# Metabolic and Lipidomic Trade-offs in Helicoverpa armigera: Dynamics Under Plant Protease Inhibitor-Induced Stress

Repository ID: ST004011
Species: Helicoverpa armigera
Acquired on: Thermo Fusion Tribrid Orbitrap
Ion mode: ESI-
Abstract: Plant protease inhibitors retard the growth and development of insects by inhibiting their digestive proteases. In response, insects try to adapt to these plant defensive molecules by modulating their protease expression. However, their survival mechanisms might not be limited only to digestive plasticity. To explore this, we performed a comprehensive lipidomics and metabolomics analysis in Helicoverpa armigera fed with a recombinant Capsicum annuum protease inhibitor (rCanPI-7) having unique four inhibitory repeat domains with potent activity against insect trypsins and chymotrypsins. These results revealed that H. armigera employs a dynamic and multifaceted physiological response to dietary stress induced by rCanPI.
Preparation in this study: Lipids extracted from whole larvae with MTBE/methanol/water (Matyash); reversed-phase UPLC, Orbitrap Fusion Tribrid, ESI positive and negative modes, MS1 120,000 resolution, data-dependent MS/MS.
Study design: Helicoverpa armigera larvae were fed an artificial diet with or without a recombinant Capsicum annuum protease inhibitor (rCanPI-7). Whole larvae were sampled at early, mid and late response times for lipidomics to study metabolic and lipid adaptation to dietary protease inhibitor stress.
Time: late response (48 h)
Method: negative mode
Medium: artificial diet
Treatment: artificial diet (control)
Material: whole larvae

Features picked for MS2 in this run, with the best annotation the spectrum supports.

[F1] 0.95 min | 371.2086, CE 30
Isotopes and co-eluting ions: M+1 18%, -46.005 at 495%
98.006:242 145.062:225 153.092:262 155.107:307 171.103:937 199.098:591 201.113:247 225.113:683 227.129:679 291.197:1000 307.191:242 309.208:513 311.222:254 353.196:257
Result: The ion is C19H31O7-. Confidence 1.00.
Peaks: 153.092 C9H13O2- | 155.107 C9H15O2- | 171.103 C9H15O3- | 199.098 C10H15O4- | 201.113 C10H17O4- | 225.113 C12H17O4- | 227.129 C12H19O4- | 291.197 C18H27O3- (loss of CH4O4) | 307.191 C18H27O4- (loss of CH2O2 + H2O) | 309.208 C18H29O4- (loss of CH2O3) | 353.196 C19H29O6- (loss of H2O)

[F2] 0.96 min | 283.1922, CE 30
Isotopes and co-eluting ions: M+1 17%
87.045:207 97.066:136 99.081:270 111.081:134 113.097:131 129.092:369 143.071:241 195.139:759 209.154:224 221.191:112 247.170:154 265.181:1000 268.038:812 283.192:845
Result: The ion is C16H27O4-. Confidence 1.00.
Peaks: 87.045 C4H7O2- | 97.066 C6H9O- | 99.081 C6H11O- | 111.081 C7H11O- | 113.097 C7H13O- | 129.092 C7H13O2- | 143.071 C7H11O3- | 195.139 C12H19O2- (loss of C4H8O2) | 209.154 C13H21O2- (loss of C3H6O2) | 221.191 C15H25O- (loss of CH2O3) | 247.170 C16H23O2- (loss of 2 H2O) | 265.181 C16H25O3- (loss of H2O) | 283.192 C16H27O4- precursor

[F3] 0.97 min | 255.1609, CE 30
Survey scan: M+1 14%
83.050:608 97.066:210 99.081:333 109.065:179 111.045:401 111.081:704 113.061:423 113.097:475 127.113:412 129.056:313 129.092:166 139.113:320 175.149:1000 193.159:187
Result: The ion is C14H23O4-. Confidence 1.00.
Peaks: 83.050 C5H7O- | 97.066 C6H9O- | 99.081 C6H11O- | 109.065 C7H9O- | 111.045 C6H7O2- | 111.081 C7H11O- | 113.061 C6H9O2- | 113.097 C7H13O- | 127.113 C8H15O- | 129.056 C6H9O3- | 129.092 C7H13O2- | 139.113 C9H15O- | 175.149 C13H19- (loss of CH4O4) | 193.159 C13H21O- (loss of CH2O3)

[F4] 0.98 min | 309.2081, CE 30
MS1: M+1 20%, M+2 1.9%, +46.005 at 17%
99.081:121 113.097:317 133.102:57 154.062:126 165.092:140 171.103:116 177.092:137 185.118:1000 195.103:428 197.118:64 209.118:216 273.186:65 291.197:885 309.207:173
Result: The ion is C18H29O4-. Confidence 1.00.
Peaks: 99.081 C6H11O- | 113.097 C7H13O- | 133.102 C10H13- | 165.092 C10H13O2- | 171.103 C9H15O3- | 177.092 C11H13O2- | 185.118 C10H17O3- | 195.103 C11H15O3- | 197.118 C11H17O3- | 209.118 C12H17O3- | 273.186 C18H25O2- (loss of 2 H2O) | 291.197 C18H27O3- (loss of H2O) | 309.207 C18H29O4- precursor

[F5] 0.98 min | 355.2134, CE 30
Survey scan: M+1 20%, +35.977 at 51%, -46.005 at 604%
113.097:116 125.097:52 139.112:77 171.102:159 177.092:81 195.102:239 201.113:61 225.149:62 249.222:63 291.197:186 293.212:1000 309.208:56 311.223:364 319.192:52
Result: Tentative composition C19H31O6-. Confidence 0.78.
Peaks: 113.097 C7H13O- | 125.097 C8H13O- | 139.112 C9H15O- | 171.102 C9H15O3- | 177.092 C11H13O2- | 195.102 C11H15O3- | 201.113 C10H17O4- | 225.149 C13H21O3- | 249.222 C17H29O- | 291.197 C18H27O3- (loss of CH2O2 + H2O) | 293.212 C18H29O3- (loss of CH2O3) | 309.208 C18H29O4- (loss of CH2O2) | 311.223 C18H31O4- (loss of CO2) | 319.192 C19H27O4- (loss of 2 H2O)

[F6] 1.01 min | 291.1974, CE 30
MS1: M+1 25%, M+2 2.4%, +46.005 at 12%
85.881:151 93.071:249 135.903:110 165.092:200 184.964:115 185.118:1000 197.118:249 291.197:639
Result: The ion is C18H27O3-. Possibly formed in the source. Confidence 0.98.
Peaks: 93.071 C7H9- | 165.092 C10H13O2- | 185.118 C10H17O3- | 197.118 C11H17O3- (loss of C7H10) | 291.197 C18H27O3- precursor

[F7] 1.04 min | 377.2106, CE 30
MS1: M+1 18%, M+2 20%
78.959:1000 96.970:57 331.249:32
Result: C18H34O6P-; most likely C18H35O6P as [M-H]-. No structure assigned. Confidence 0.98.
Candidates for C18H35O6P [M-H]-, with the chance of each: 12-phosphonooxy-(9E)-octadecenoate, CCCCCCC(CC=CCCCCCCCC(=O)O)OP(=O)(O)O (10%) | phosphono (Z,12R)-12-hydroxyoctadec-9-enoate, CCCCCCC(O)CC=CCCCCCCCC(=O)OP(=O)(O)O (9%) | other (81%)
Peaks: 78.959 O3P- | 96.970 H2O4P-

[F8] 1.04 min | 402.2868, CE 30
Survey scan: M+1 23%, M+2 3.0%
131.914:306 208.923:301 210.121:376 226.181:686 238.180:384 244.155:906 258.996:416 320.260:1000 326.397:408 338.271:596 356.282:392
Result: The ion is C21H40NO6-. Confidence 0.90.
Peaks: 226.181 C13H24NO2- | 238.180 C14H24NO2- | 244.155 C12H22NO4- | 320.260 C20H34NO2- (loss of CH6O4) | 338.271 C20H36NO3- (loss of CH2O2 + H2O) | 356.282 C20H38NO4- (loss of CH2O2)

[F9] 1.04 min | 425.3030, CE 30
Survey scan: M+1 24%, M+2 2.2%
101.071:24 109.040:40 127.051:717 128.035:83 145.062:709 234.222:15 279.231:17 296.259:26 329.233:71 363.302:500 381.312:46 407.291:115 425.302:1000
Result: C23H41N2O5-; most likely C23H42N2O5 as [M-H]-. No structure assigned. Likely class: Carboxylic acids and derivatives. Confidence 0.98.
Candidates for C23H42N2O5 [M-H]-, with the chance of each: CCCCCCCCC1OC1CCCCCCCC(=O)NC(CCC(N)=O)C(=O)O (in silico) (5%) | other (95%)
Peaks: 109.040 C5H5N2O- | 127.051 C5H7N2O2- | 128.035 C5H6NO3- | 145.062 C5H9N2O3- | 329.233 C18H33O5- (loss of C5H8N2) | 363.302 C22H39N2O2- (loss of CH2O3) | 381.312 C22H41N2O3- (loss of CO2) | 407.291 C23H39N2O4- (loss of H2O) | 425.302 C23H41N2O5- precursor

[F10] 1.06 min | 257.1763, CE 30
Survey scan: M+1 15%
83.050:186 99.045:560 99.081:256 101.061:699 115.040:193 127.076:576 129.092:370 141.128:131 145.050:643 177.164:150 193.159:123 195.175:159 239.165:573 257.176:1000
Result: The ion is C14H25O4-. Likely class: Fatty Acyls. Confidence 1.00.
Peaks: 83.050 C5H7O- | 99.045 C5H7O2- | 99.081 C6H11O- | 101.061 C5H9O2- | 115.040 C5H7O3- | 127.076 C7H11O2- | 129.092 C7H13O2- | 141.128 C9H17O- | 145.050 C6H9O4- | 177.164 C13H21- (loss of CH4O4) | 193.159 C13H21O- (loss of CH2O2 + H2O) | 195.175 C13H23O- (loss of CH2O3) | 239.165 C14H23O3- (loss of H2O) | 257.176 C14H25O4- precursor

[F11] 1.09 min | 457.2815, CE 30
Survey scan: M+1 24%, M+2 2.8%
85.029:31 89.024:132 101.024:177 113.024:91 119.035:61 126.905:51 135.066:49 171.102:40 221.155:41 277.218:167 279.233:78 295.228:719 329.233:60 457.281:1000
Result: C24H41O8-; most likely C24H42O8 as [M-H]-. No structure assigned. Confidence 0.97.
Candidates for C24H42O8 [M-H]-, with the chance of each: O=C(O)CCCCCCCC=CCC=CCCCCCOC1OC(CO)C(O)C(O)C1O (19%) | CC(CCCC=CCC=CCCCCCCCC(=O)O)OC1OC(CO)C(O)C(O)C1O (in silico) (4%) | CCCCCC(C=CC=CCCCCCCCC(=O)O)OC1OC(CO)C(O)C(O)C1O (in silico) (3%) | other (74%)
Peaks: 85.029 C4H5O2- | 89.024 C3H5O3- | 101.024 C4H5O3- | 113.024 C5H5O3- | 119.035 C4H7O4- | 135.066 C5H11O4- | 171.102 C9H15O3- | 221.155 C14H21O2- | 277.218 C18H29O2- | 279.233 C18H31O2- | 295.228 C18H31O3- | 329.233 C18H33O5- | 457.281 C24H41O8- precursor

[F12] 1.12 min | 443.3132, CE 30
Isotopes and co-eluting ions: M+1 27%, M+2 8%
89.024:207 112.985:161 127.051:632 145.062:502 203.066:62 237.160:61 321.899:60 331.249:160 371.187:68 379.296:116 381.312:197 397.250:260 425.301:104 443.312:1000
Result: C23H43N2O6-; most likely C23H44N2O6 as [M-H]-. No structure assigned. Likely class: Carboxylic acids and derivatives. Confidence 0.96.
Candidates for C23H44N2O6 [M-H]-, with the chance of each: CCCCCCCCC(O)C(O)CCCCCCCC(=O)NC(CCC(N)=O)C(=O)O (in silico) (15%) | CCCCCCCC(O)C(O)CCCCCCCCC(=O)NC(CCC(N)=O)C(=O)O (in silico) (4%) | NC(=O)CCC(NC(=O)CCCCCCCCC(O)CCCCCCCCO)C(=O)O (in silico) (3%) | other (78%)
Peaks: 89.024 C3H5O3- | 127.051 C5H7N2O2- | 145.062 C5H9N2O3- | 237.160 C13H21N2O2- | 331.249 C18H35O5- | 379.296 C22H39N2O3- (loss of CH2O2 + H2O) | 381.312 C22H41N2O3- (loss of CH2O3) | 425.301 C23H41N2O5- (loss of H2O) | 443.312 C23H43N2O6- precursor

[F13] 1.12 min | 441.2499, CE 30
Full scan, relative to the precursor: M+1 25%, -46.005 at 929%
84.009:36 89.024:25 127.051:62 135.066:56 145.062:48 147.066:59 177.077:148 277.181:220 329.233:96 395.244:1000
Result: The ion is C23H37O8-. Likely class: Fatty Acyls. Confidence 1.00.
Peaks: 135.066 C5H11O4- | 147.066 C6H11O4- | 177.077 C7H13O5- | 277.181 C17H25O3- | 329.233 C18H33O5- | 395.244 C22H35O6- (loss of CH2O2)

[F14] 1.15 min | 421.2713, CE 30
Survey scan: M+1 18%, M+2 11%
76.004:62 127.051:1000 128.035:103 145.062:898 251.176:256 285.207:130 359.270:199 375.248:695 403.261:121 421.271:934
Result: C23H37N2O5-; most likely C23H38N2O5 as [M-H]-. No structure assigned. Likely class: Carboxylic acids and derivatives. Confidence 0.96.
Peaks: 76.004 CH2NO3- | 127.051 C5H7N2O2- | 128.035 C5H6NO3- | 145.062 C5H9N2O3- | 251.176 C14H23N2O2- | 285.207 C16H29O4- | 359.270 C22H35N2O2- (loss of CH2O3) | 403.261 C23H35N2O4- (loss of H2O) | 421.271 C23H37N2O5- precursor

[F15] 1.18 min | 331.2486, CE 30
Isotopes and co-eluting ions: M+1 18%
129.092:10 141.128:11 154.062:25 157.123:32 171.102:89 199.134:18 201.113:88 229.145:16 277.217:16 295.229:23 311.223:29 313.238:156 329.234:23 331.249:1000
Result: The ion is C18H35O5-. Likely class: Fatty Acyls. Confidence 1.00. Co-elutes with F12, which gives this ion as a fragment: possibly formed in the source.
Peaks: 129.092 C7H13O2- | 141.128 C9H17O- | 157.123 C9H17O2- | 171.102 C9H15O3- | 199.134 C11H19O3- | 201.113 C10H17O4- | 229.145 C12H21O4- | 277.217 C18H29O2- (loss of 3 H2O) | 295.229 C18H31O3- (loss of 2 H2O) | 313.238 C18H33O4- (loss of H2O) | 331.249 C18H35O5- precursor

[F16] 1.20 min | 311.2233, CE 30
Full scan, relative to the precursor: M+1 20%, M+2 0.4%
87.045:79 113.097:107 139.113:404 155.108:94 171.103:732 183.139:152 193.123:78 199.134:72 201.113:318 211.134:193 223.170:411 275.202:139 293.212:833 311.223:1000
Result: The ion is C18H31O4-. Confidence 1.00.
Peaks: 87.045 C4H7O2- | 113.097 C7H13O- | 139.113 C9H15O- | 155.108 C9H15O2- | 171.103 C9H15O3- | 183.139 C11H19O2- | 193.123 C12H17O2- | 199.134 C11H19O3- | 201.113 C10H17O4- | 211.134 C12H19O3- | 223.170 C14H23O2- (loss of C4H8O2) | 275.202 C18H27O2- (loss of 2 H2O) | 293.212 C18H29O3- (loss of H2O) | 311.223 C18H31O4- precursor

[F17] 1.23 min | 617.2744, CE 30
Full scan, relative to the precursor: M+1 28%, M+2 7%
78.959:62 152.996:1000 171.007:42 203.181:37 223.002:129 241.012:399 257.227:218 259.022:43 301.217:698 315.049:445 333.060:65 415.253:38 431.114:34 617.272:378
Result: Fragments are those of a lysophosphatidylinositol. Mass fits LPI 20:5, C29H47O12P, as [M-H]-.
Peaks: 78.959 O3P- | 152.996 C3H6O5P- | 171.007 C3H8O6P- | 223.002 C6H8O7P- | 241.012 C6H10O8P- | 257.227 C19H29- | 259.022 C6H12O9P- | 301.217 C20H29O2- | 315.049 C9H16O10P- | 617.272 C29H46O12P- precursor

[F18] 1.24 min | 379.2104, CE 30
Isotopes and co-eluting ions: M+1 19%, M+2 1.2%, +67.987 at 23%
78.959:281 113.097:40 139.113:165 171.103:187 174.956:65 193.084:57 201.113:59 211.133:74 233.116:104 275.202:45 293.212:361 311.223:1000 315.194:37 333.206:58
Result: The ion is C19H32NaO6-. This ion alone may not settle the call. Confidence 0.98.
Peaks: 139.113 C9H15O- | 171.103 C9H15O3- | 193.084 C9H14NaO3- | 201.113 C10H17O4- | 211.133 C12H19O3- | 233.116 C12H18NaO3- | 275.202 C18H27O2- | 293.212 C18H29O3- (loss of CH3NaO3) | 311.223 C18H31O4- (loss of CHNaO2) | 333.206 C18H30NaO4- (loss of CH2O2)

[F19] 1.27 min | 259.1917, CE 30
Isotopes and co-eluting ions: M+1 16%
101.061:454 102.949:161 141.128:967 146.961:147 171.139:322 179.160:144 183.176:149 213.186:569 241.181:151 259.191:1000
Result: The ion is C14H27O4-. Likely class: Fatty Acyls. Confidence 1.00.
Peaks: 101.061 C5H9O2- | 141.128 C9H17O- | 171.139 C10H19O2- (loss of C4H8O2) | 183.176 C12H23O- (loss of C2H4O3) | 213.186 C13H25O2- (loss of CH2O2) | 241.181 C14H25O3- (loss of H2O) | 259.191 C14H27O4- precursor

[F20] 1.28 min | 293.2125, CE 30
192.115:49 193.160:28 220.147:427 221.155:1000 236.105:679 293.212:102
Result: C18H29O3-; most likely C18H30O3 as [M-H]-. No structure assigned. Confidence 0.98.
Peaks: 220.147 C14H20O2-• | 221.155 C14H21O2- (loss of C4H8O) | 293.212 C18H29O3- precursor

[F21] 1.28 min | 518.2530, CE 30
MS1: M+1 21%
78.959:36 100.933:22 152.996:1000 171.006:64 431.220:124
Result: Lipid LPS 18:3 (C24H42NO9P, [M-H]-); chains and positions are not fixed. Confidence 0.96.
Peaks: 152.996 C3H6O5P- | 171.006 C3H8O6P- | 431.220 C21H36O7P- (loss of C3H5NO2)

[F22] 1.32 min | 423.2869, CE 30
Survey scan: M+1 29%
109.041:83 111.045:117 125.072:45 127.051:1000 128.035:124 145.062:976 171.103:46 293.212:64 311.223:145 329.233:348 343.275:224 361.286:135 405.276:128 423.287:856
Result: C23H39N2O5-; most likely C23H40N2O5 as [M-H]-. No structure assigned. Likely class: Carboxylic acids and derivatives. Confidence 0.97.
Peaks: 109.041 C5H5N2O- | 111.045 C6H7O2- | 125.072 C6H9N2O- | 127.051 C5H7N2O2- | 128.035 C5H6NO3- | 145.062 C5H9N2O3- | 171.103 C9H15O3- | 293.212 C18H29O3- | 311.223 C18H31O4- | 329.233 C18H33O5- (loss of C5H6N2) | 343.275 C22H35N2O- (loss of CH4O4) | 361.286 C22H37N2O2- (loss of CH2O3) | 405.276 C23H37N2O4- (loss of H2O) | 423.287 C23H39N2O5- precursor

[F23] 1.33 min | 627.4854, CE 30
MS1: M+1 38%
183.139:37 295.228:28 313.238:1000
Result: The ion is C36H67O8-. Confidence 0.99.
Peaks: 313.238 C18H33O4-

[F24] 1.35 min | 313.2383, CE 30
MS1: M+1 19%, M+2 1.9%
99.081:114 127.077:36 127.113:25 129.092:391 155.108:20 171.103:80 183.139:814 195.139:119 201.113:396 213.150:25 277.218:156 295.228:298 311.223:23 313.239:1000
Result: The ion is C18H33O4-. Likely class: Fatty Acyls. Confidence 1.00.
Peaks: 99.081 C6H11O- | 127.077 C7H11O2- | 129.092 C7H13O2- | 171.103 C9H15O3- | 183.139 C11H19O2- | 195.139 C12H19O2- | 201.113 C10H17O4- | 277.218 C18H29O2- (loss of 2 H2O) | 295.228 C18H31O3- (loss of H2O) | 313.239 C18H33O4- precursor

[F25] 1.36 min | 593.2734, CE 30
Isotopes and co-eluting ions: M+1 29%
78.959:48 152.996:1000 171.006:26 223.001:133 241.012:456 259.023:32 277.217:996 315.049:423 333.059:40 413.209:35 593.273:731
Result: Fragments are those of a lysophosphatidylinositol. Mass fits LPI 18:3, C27H47O12P, as [M-H]-.
Peaks: 78.959 O3P- | 152.996 C3H6O5P- | 223.001 C6H8O7P- | 241.012 C6H10O8P- | 277.217 C18H29O2- | 315.049 C9H16O10P- | 333.059 C9H18O11P- | 593.273 C27H46O12P- precursor

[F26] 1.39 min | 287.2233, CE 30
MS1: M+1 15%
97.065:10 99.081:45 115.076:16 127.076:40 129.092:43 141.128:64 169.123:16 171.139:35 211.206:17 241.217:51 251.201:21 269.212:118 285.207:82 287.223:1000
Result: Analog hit: 9,10-Dihydroxystearic acid | CCCCCCCCC(O)C(O)CCCCCCCC(=O)O | [M-H]- | delta -28.0313 | -C2H4. (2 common, 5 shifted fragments) So [M-H]- of C16H32O4. The formula is firmer than the structure.
Peaks: 99.081 C6H11O- | 127.076 C7H11O2- | 141.128 C9H17O- | 171.139 C10H19O2- | 251.201 C16H27O2- (loss of 2 H2O) | 269.212 C16H29O3- (loss of H2O) | 287.223 C16H31O4- precursor

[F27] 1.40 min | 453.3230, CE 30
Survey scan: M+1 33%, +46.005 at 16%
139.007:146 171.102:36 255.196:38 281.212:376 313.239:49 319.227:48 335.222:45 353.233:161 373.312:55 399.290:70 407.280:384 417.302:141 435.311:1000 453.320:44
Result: C26H45O6-; most likely C26H46O6 as [M-H]-. No structure assigned. Confidence 0.97.
Peaks: 281.212 C17H29O3- | 313.239 C18H33O4- | 319.227 C20H31O3- | 335.222 C20H31O4- | 353.233 C20H33O5- | 373.312 C25H41O2- (loss of CH4O4) | 399.290 C26H39O3- (loss of 3 H2O) | 407.280 C24H39O5- (loss of C2H6O) | 417.302 C26H41O4- (loss of 2 H2O) | 435.311 C26H43O5- (loss of H2O) | 453.320 C26H45O6- precursor

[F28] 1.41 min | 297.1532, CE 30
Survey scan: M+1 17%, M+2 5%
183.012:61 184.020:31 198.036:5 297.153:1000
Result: C16H25O3S-; most likely C16H26O3S as [M-H]-. No structure assigned. Likely class: Benzene and substituted derivatives. Confidence 0.99.
Candidates for C16H26O3S [M-H]-, with the chance of each: 4-decan-3-ylbenzenesulfonic acid, CCCCCCCC(CC)c1ccc(S(=O)(=O)O)cc1 (19%) | 4-decan-2-ylbenzenesulfonic acid, CCCCCCCCC(C)c1ccc(S(=O)(=O)O)cc1 (7%) | 4-decylbenzenesulfonic acid, CCCCCCCCCCc1ccc(S(=O)(=O)O)cc1 (5%) | 4-decan-5-ylbenzenesulfonic acid, CCCCCC(CCCC)c1ccc(S(=O)(=O)O)cc1 (4%) | C10-LAS, CCCCCCC(CCC)c1ccc(S(=O)(=O)O)cc1 (4%) | other (61%)
Peaks: 183.012 C8H7O3S- | 184.020 C8H8O3S-• | 297.153 C16H25O3S- precursor

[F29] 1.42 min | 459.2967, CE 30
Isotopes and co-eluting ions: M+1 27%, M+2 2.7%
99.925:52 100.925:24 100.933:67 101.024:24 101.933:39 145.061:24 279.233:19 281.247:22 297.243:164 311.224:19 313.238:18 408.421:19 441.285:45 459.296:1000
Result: C24H43O8-; most likely C24H44O8 as [M-H]-. No structure assigned. Confidence 0.94.
Candidates for C24H44O8 [M-H]-, with the chance of each: 18-hydroxyoctadec-9-enoic acid 18-O-glucoside, O=C(O)CCCCCCCC=CCCCCCCCCOC1OC(CO)C(O)C(O)C1O (10%) | 17-hydroxyoctadec-9-enoic acid 17-O-glucoside, CC(CCCCCCC=CCCCCCCCC(=O)O)OC1OC(CO)C(O)C(O)C1O (9%) | other (81%)
Peaks: 101.024 C4H5O3- | 279.233 C18H31O2- | 281.247 C18H33O2- | 297.243 C18H33O3- | 311.224 C18H31O4- | 313.238 C18H33O4- | 441.285 C24H41O7- (loss of H2O) | 459.296 C24H43O8- precursor

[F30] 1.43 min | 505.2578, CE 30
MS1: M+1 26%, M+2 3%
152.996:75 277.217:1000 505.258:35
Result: Lipid: LPG 18:3 (C24H43O9P, [M-H]-).
Peaks: 152.996 C3H6O5P- | 277.217 C18H29O2- | 505.258 C24H42O9P- precursor

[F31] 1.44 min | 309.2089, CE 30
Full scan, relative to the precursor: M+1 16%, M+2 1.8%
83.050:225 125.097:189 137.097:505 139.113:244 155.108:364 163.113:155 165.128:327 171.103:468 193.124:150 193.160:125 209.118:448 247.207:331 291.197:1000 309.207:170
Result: The ion is C18H29O4-. Confidence 1.00.
Peaks: 83.050 C5H7O- | 125.097 C8H13O- | 137.097 C9H13O- | 139.113 C9H15O- | 155.108 C9H15O2- | 163.113 C11H15O- | 165.128 C11H17O- | 171.103 C9H15O3- | 193.124 C12H17O2- | 193.160 C13H21O- | 209.118 C12H17O3- | 247.207 C17H27O- (loss of CH2O3) | 291.197 C18H27O3- (loss of H2O) | 309.207 C18H29O4- precursor

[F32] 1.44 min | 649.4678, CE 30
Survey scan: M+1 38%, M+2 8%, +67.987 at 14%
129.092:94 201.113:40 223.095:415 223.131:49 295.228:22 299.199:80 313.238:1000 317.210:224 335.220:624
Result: The ion is C36H66NaO8-. This ion alone may not settle the call. Confidence 0.97.
Peaks: 129.092 C7H13O2- | 201.113 C10H17O4- | 223.095 C10H16NaO4- | 223.131 C11H20NaO3- | 299.199 C18H28NaO2- | 313.238 C18H33O4- | 317.210 C18H30NaO3- | 335.220 C18H32NaO4-

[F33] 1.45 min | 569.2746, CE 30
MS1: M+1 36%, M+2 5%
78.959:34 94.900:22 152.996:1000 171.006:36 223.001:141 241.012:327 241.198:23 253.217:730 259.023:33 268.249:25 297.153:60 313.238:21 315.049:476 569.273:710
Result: LPI 16:1, C25H47O12P, [M-H]-; lysophosphatidylinositol by its class-specific fragments.
Peaks: 152.996 C3H6O5P- | 223.001 C6H8O7P- | 241.012 C6H10O8P- | 253.217 C16H29O2- | 315.049 C9H16O10P- | 569.273 C25H46O12P- precursor
